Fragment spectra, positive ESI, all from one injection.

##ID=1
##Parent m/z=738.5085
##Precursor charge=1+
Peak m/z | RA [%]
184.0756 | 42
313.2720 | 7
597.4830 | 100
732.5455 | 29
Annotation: Composition C41H73NO8P+; not identified further. Likely class: Glycerophospholipids. (p = 0.90). RT 123 s.

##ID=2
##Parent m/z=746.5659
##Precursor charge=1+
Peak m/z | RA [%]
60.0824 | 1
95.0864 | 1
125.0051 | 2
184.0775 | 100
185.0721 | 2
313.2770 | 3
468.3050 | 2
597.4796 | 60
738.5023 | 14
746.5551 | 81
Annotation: C41H81NO8P+; most likely C41H80NO8P as [M+H]+. No structure assigned. (p = 1.00). RT 123 s.
Annotated peaks: 184.0775 = C12H10NO+

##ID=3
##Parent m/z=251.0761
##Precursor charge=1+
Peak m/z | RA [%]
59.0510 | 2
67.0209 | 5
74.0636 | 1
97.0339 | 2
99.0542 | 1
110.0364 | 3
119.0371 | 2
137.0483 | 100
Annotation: C10H11N4O4+; most likely C10H10N4O4 as [M+H]+. No structure assigned. (p = 0.99). RT 124 s.
Candidates for C10H10N4O4 [M+H]+, with the chance of each: O=c1[nH]cnc2c1ncn2C1OC(CO)=CC1O: 0.07; O=c1[nH]cnc2c1ncn2C1C=C(O)C(CO)O1 (in silico): 0.04; none of these: 0.89

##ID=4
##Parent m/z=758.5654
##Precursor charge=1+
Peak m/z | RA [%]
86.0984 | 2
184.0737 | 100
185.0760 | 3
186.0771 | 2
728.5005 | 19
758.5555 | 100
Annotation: Lipid: PC 34:2 (C42H80NO8P, [M+H]+). RT 124 s.
Annotated peaks: 184.0737 = C5H15NO4P+

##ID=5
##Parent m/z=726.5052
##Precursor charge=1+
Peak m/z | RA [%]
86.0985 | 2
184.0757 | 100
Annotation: Composition C38H74NNaO8P+; not identified further. Likely class: Glycerophospholipids. This ion alone may not settle the call. (p = 0.98). RT 125 s.

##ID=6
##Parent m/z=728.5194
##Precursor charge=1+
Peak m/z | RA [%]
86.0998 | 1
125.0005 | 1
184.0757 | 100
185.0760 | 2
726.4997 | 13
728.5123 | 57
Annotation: Lipid: PC 32:3 (C40H74NO8P, [M+H]+). RT 125 s.

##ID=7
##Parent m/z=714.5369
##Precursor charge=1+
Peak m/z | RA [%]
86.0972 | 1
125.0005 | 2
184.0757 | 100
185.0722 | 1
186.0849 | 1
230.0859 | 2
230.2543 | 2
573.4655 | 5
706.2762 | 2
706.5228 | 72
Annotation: Lipid: PC O-32:3 (C40H76NO7P, [M+H]+). RT 125 s.
Annotated peaks: 573.4655 = C33H66O5P+

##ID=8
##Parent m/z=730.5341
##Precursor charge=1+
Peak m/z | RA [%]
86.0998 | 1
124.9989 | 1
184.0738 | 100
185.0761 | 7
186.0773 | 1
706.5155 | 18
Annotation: PC 32:2, C40H76NO8P, [M+H]+; phosphatidylcholine by its class-specific fragments. RT 126 s.
Annotated peaks: 184.0738 = C5H15NO4P+

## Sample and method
Organism or sample type: Haliotis discus hannai
Mass spectrometer: ABI Sciex 5600 TripleTOF
Material: hepatopancreas
Treatment: 31 °C acute heat for 3 hours
Method: positive ion mode, HILIC
Acclimation: 30 °C for 62 days
Run details: heat exposure: group H exposure to 31°C for 3hours; chromatography: HILIC; Acquity UPLC BEH Amide (100 x 2.1mm, 1.7µm)
Title: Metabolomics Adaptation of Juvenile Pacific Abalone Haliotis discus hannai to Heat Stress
